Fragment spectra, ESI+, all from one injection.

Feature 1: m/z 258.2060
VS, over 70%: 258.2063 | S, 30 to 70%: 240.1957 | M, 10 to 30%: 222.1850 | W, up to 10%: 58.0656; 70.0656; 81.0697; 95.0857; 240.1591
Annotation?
Likely formula C14H27NO3 ([M+H]+, ion C14H28NO3+). Retention time: 2.7 min.
Possible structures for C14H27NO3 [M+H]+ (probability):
- CC1NC(CCCCCCCC(=O)O)CCC1O, p=21%
- other, p=79%
Fragment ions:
- 258.2063: C14H28NO3+ precursor
- 240.1957: C14H26NO2+ (loss of H2O)
- 222.1850: C14H24NO+ (loss of 2 H2O)
- 81.0697: C6H9+
- 70.0656: C4H8N+

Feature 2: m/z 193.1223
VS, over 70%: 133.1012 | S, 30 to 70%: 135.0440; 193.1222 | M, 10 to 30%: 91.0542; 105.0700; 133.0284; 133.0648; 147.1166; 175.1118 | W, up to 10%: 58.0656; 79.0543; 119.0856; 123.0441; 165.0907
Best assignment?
Ion formula C12H17O2+; adduct and structure open. Retention time: 2.8 min.
Fragment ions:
- 193.1222: C12H17O2+ precursor
- 175.1118: C12H15O+ (loss of H2O)
- 165.0907: C10H13O2+ (loss of C2H4)
- 147.1166: C11H15+ (loss of CH2O2)
- 135.0440: C8H7O2+ (loss of C4H10)
- 133.1012: C10H13+ (loss of C2H4O2)
- 133.0648: C9H9O+ (loss of C3H8O)
- 123.0441: C7H7O2+ (loss of C5H10)
- 119.0856: C9H11+ (loss of C3H6O2)
- 105.0700: C8H9+ (loss of C4H8O2)
- 91.0542: C7H7+
- 79.0543: C6H7+

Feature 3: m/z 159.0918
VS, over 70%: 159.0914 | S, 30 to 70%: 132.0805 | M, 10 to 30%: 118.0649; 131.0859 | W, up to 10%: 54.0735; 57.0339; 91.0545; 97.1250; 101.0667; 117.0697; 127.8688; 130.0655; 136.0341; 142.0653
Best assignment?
Ion formula C10H11N2+; adduct and structure open. Retention time: 2.9 min.
Fragment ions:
- 159.0914: C10H11N2+ precursor
- 142.0653: C10H8N+ (loss of NH3)
- 132.0805: C9H10N+ (loss of HCN)
- 130.0655: C9H8N+ (loss of CH3N)
- 118.0649: C8H8N+ (loss of C2H3N)
- 117.0697: C9H9+ (loss of CH2N2)
- 91.0545: C7H7+ (loss of C3H4N2)

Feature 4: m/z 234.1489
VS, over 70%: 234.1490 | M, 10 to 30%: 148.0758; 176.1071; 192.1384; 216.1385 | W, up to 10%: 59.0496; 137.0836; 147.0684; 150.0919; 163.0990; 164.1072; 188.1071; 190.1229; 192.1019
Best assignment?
Ion formula C14H20NO2+; adduct and structure open. Retention time: 2.9 min.
Fragment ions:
- 234.1490: C14H20NO2+ precursor
- 216.1385: C14H18NO+ (loss of H2O)
- 192.1384: C12H18NO+ (loss of C2H2O)
- 192.1019: C11H14NO2+ (loss of C3H6)
- 190.1229: C12H16NO+ (loss of C2H4O)
- 188.1071: C12H14NO+ (loss of C2H6O)
- 176.1071: C11H14NO+ (loss of C3H6O)
- 164.1072: C10H14NO+ (loss of C4H6O)
- 150.0919: C9H12NO+ (loss of C5H8O)
- 148.0758: C9H10NO+ (loss of C5H10O)
- 147.0684: C9H9NO+•
- 137.0836: C8H11NO+•
- 59.0496: C3H7O+

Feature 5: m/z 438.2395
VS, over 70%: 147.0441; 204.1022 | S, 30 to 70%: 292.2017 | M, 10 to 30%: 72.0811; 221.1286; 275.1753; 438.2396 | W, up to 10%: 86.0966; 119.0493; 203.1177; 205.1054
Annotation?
C25H31N3O4, [M+H]+: Dicoumaroyl Spermidine or an isomer (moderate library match). C(=CC(=O)NCCCCNCCCNC(=O)C=Cc1ccc(O)cc1)c1ccc(O)cc1. Retention time: 2.9 min.
Fragment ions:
- 438.2396: C25H32N3O4+ precursor
- 292.2017: C16H26N3O2+
- 275.1753: C16H23N2O2+
- 221.1286: C12H17N2O2+
- 204.1022: C12H14NO2+
- 203.1177: C12H15N2O+
- 147.0441: C9H7O2+
- 119.0493: C8H7O+
- 72.0811: C4H10N+

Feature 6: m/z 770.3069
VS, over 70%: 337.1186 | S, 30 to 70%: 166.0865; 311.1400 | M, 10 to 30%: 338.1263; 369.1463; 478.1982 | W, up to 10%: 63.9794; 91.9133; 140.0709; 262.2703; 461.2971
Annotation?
No annotation. Retention time: 3.0 min.

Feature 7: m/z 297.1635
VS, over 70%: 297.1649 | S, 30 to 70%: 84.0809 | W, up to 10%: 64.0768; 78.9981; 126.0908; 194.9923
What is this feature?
No confident match or formula. Retention time: 3.1 min.

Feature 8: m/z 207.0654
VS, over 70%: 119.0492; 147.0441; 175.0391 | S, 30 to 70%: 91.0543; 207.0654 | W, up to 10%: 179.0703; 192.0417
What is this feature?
Level 2: Sinapic acid | C11H12O5 | [M+H-H2O]+ | COc1cc(C=CC(=O)O)cc(OC)c1O. Retention time: 3.1 min.
Fragment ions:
- 207.0654: C11H11O4+ precursor
- 179.0703: C10H11O3+ (loss of CO)
- 175.0391: C10H7O3+ (loss of CH4O)
- 147.0441: C9H7O2+ coumaroyl acylium
- 119.0492: C8H7O+ (loss of C3H4O3)
- 91.0543: C7H7+ benzyl/tropylium

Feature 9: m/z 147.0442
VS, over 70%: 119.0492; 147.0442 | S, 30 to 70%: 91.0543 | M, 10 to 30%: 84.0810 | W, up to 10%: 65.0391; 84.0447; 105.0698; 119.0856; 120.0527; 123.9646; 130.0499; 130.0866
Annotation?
Precursor ion composition C9H7O2+; no structure assigned. Possibly an in-source product of scan 8. Retention time: 3.2 min.
Fragment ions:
- 147.0442: C9H7O2+ precursor
- 119.0492: C8H7O+ (loss of CO)
- 91.0543: C7H7+ (loss of C2O2)
- 65.0391: C5H5+ (loss of C4H2O2)

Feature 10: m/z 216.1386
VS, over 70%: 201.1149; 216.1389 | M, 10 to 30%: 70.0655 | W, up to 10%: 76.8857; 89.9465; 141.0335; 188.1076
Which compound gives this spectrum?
Ion formula C14H18NO+; adduct and structure open. Retention time: 3.2 min.
Fragment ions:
- 216.1389: C14H18NO+ precursor
- 201.1149: C13H15NO+•
- 188.1076: C12H14NO+ (loss of C2H4)
- 70.0655: C4H8N+

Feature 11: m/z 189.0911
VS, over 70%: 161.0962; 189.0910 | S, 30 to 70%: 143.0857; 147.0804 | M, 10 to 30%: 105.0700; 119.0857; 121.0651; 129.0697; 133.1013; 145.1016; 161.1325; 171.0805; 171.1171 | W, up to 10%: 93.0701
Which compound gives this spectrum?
Ion formula C12H13O2+; adduct and structure open. Retention time: 3.2 min.
Fragment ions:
- 189.0910: C12H13O2+ precursor
- 171.0805: C12H11O+ (loss of H2O)
- 161.0962: C11H13O+ (loss of CO)
- 147.0804: C10H11O+ (loss of C2H2O)
- 145.1016: C11H13+ (loss of CO2)
- 143.0857: C11H11+ (loss of CH2O2)
- 133.1013: C10H13+ (loss of C2O2)
- 129.0697: C10H9+ (loss of C2H4O2)
- 121.0651: C8H9O+ (loss of C4H4O)
- 119.0857: C9H11+ (loss of C3H2O2)
- 105.0700: C8H9+ (loss of C4H4O2)
- 93.0701: C7H9+ (loss of C5H4O2)

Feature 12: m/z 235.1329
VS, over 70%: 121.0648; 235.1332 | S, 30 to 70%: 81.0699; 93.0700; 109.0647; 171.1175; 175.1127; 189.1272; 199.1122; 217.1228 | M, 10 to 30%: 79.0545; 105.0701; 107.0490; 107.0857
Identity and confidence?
Level 3: related to the [M+H]+ ion of Rupestonic acid, C=C(C(=O)O)C1CCC(C)C2CC(=O)C(C)=C2C1, with -CH2 (-14.0157 Da). Likely C14H18O3, observed as [M+H]+. The formula is firmer than the structure. Retention time: 3.2 min.
Fragment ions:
- 235.1332: C14H19O3+ precursor
- 217.1228: C14H17O2+ (loss of H2O)
- 199.1122: C14H15O+ (loss of 2 H2O)
- 189.1272: C13H17O+ (loss of CH2O2)
- 175.1127: C12H15O+ (loss of C2H4O2)
- 171.1175: C13H15+ (loss of CH2O2 + H2O)
- 121.0648: C8H9O+
- 109.0647: C7H9O+
- 107.0857: C8H11+
- 107.0490: C7H7O+
- 105.0701: C8H9+
- 93.0700: C7H9+
- 81.0699: C6H9+
- 79.0545: C6H7+

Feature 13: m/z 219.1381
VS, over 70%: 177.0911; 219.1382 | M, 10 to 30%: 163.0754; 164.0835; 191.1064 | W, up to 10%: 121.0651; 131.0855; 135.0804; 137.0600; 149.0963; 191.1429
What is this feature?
Ion formula C14H19O2+; adduct and structure open. Retention time: 3.2 min.
Fragment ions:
- 219.1382: C14H19O2+ precursor
- 191.1064: C12H15O2+ (loss of C2H4)
- 177.0911: C11H13O2+ (loss of C3H6)
- 164.0835: C10H12O2+•
- 163.0754: C10H11O2+ (loss of C4H8)
- 149.0963: C10H13O+ (loss of C4H6O)
- 137.0600: C8H9O2+ (loss of C6H10)
- 135.0804: C9H11O+ (loss of C5H8O)
- 131.0855: C10H11+ (loss of C4H8O2)
- 121.0651: C8H9O+ (loss of C6H10O)

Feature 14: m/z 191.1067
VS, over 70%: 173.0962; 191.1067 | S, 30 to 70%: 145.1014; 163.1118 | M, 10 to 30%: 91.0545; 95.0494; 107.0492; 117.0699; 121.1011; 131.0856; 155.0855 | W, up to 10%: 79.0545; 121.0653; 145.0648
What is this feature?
Ion formula C12H15O2+; adduct and structure open. Retention time: 3.3 min.
Possible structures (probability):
- CCC=Cc1oc(O)c2c1CCC=C2 as [M+H]+, p=9%
- O=C1CC2CCC(=O)C2CC=CCCO1 as [M+H-H2O]+, p=5%
- O=C(O)CCCCCCC1=CC=CC1=O as [M+H-H2O]+ (in silico), p=4%
- other, p=82%
Fragment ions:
- 191.1067: C12H15O2+ precursor
- 173.0962: C12H13O+ (loss of H2O)
- 163.1118: C11H15O+ (loss of CO)
- 155.0855: C12H11+ (loss of 2 H2O)
- 145.1014: C11H13+ (loss of CH2O2)
- 145.0648: C10H9O+ (loss of C2H6O)
- 131.0856: C10H11+ (loss of C2H4O2)
- 121.1011: C9H13+ (loss of C3H2O2)
- 121.0653: C8H9O+ (loss of C4H6O)
- 117.0699: C9H9+ (loss of C3H6O2)
- 107.0492: C7H7O+ (loss of C5H8O)
- 95.0494: C6H7O+ (loss of C6H8O)
- 91.0545: C7H7+
- 79.0545: C6H7+

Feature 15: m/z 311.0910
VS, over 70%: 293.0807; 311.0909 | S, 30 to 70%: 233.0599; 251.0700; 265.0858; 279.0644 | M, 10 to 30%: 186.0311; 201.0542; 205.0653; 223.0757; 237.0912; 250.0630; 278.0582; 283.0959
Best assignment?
Likely formula C18H14O5 ([M+H]+, ion C18H15O5+). Retention time: 3.3 min.
Fragment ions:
- 311.0909: C18H15O5+ precursor
- 293.0807: C18H13O4+ (loss of H2O)
- 283.0959: C17H15O4+ (loss of CO)
- 279.0644: C17H11O4+ (loss of CH4O)
- 278.0582: C17H10O4+•
- 265.0858: C17H13O3+ (loss of CH2O2)
- 251.0700: C16H11O3+ (loss of C2H4O2)
- 250.0630: C16H10O3+•
- 237.0912: C16H13O2+ (loss of C2H2O3)
- 233.0599: C16H9O2+ (loss of C2H6O3)
- 223.0757: C15H11O2+ (loss of C3H4O3)
- 205.0653: C15H9O+
- 201.0542: C12H9O3+
- 186.0311: C11H6O3+•

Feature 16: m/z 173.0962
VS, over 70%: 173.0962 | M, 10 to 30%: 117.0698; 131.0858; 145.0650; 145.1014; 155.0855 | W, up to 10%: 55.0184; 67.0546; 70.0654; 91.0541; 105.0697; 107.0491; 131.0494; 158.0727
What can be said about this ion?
Level 4: C12H13O+. Possibly an in-source product of scan 14. Retention time: 3.4 min.
Fragment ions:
- 173.0962: C12H13O+ precursor
- 158.0727: C11H10O+•
- 155.0855: C12H11+ (loss of H2O)
- 145.1014: C11H13+ (loss of CO)
- 145.0650: C10H9O+ (loss of C2H4)
- 131.0858: C10H11+ (loss of C2H2O)
- 131.0494: C9H7O+ (loss of C3H6)
- 117.0698: C9H9+ (loss of C3H4O)
- 107.0491: C7H7O+ (loss of C5H6)
- 105.0697: C8H9+ (loss of C4H4O)
- 91.0541: C7H7+ (loss of C5H6O)
- 67.0546: C5H7+
- 55.0184: C3H3O+

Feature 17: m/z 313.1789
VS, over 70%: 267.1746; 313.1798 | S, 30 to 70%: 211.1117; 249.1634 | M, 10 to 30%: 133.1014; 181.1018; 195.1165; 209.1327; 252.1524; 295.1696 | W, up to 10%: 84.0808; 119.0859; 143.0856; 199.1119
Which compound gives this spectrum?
Ion formula C20H25O3+; adduct and structure open. Retention time: 3.4 min.
Fragment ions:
- 313.1798: C20H25O3+ precursor
- 295.1696: C20H23O2+ (loss of H2O)
- 267.1746: C19H23O+ (loss of CH2O2)
- 249.1634: C19H21+ (loss of CH2O2 + H2O)
- 211.1117: C15H15O+
- 209.1327: C16H17+
- 199.1119: C14H15O+
- 195.1165: C15H15+
- 181.1018: C14H13+
- 143.0856: C11H11+
- 133.1014: C10H13+
- 119.0859: C9H11+

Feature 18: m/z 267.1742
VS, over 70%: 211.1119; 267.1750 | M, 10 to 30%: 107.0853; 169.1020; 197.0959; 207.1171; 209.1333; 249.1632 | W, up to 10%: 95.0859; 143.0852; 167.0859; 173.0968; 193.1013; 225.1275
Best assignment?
Ion formula C19H23O+; adduct and structure open. Retention time: 3.4 min.
Fragment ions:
- 267.1750: C19H23O+ precursor
- 249.1632: C19H21+ (loss of H2O)
- 225.1275: C16H17O+ (loss of C3H6)
- 211.1119: C15H15O+ (loss of C4H8)
- 209.1333: C16H17+ (loss of C3H6O)
- 207.1171: C16H15+ (loss of C3H8O)
- 197.0959: C14H13O+ (loss of C5H10)
- 193.1013: C15H13+ (loss of C4H10O)
- 173.0968: C12H13O+ (loss of C7H10)
- 169.1020: C13H13+ (loss of C6H10O)
- 167.0859: C13H11+
- 143.0852: C11H11+
- 107.0853: C8H11+
- 95.0859: C7H11+

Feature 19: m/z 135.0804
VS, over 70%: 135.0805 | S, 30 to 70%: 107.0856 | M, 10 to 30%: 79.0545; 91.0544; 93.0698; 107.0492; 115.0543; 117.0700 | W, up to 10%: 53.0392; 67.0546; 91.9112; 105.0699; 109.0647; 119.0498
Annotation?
Ion formula C9H11O+; adduct and structure open. Retention time: 3.4 min.
Fragment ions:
- 135.0805: C9H11O+ precursor
- 119.0498: C8H7O+ (loss of CH4)
- 117.0700: C9H9+ (loss of H2O)
- 109.0647: C7H9O+ (loss of C2H2)
- 107.0856: C8H11+ (loss of CO)
- 107.0492: C7H7O+ (loss of C2H4)
- 105.0699: C8H9+ (loss of CH2O)
- 93.0698: C7H9+ (loss of C2H2O)
- 91.0544: C7H7+ (loss of C2H4O)
- 79.0545: C6H7+ (loss of C3H4O)
- 67.0546: C5H7+ (loss of C4H4O)
- 53.0392: C4H5+ (loss of C5H6O)

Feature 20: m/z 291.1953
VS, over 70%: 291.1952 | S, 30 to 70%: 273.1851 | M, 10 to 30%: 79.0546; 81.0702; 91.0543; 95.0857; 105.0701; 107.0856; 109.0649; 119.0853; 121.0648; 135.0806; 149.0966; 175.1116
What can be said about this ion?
Ion formula C18H27O3+; adduct and structure open. Retention time: 3.5 min.
Fragment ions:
- 291.1952: C18H27O3+ precursor
- 273.1851: C18H25O2+ (loss of H2O)
- 175.1116: C12H15O+
- 149.0966: C10H13O+
- 135.0806: C9H11O+
- 121.0648: C8H9O+
- 119.0853: C9H11+
- 109.0649: C7H9O+
- 107.0856: C8H11+
- 105.0701: C8H9+
- 95.0857: C7H11+
- 91.0543: C7H7+
- 81.0702: C6H9+
- 79.0546: C6H7+

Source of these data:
Organism or sample type: Mus musculus
Acquired on: Q Exactive
Study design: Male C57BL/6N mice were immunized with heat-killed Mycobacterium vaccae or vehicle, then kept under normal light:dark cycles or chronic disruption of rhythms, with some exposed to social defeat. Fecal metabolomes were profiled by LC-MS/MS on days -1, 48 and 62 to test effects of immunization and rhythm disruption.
This injection: method: C18 reverse phase, positive mode, Q Exactive; latitude and longitude as deposited: 40.10 N, 107.25 W; material: feces; treatment: heat-killed Mycobacterium vaccae immunization (vs vehicle); setting: normal light:dark cycle; time: day 62; strain: C57BL/6N; social defeat: SD
Dataset: ONR Primary - Stool
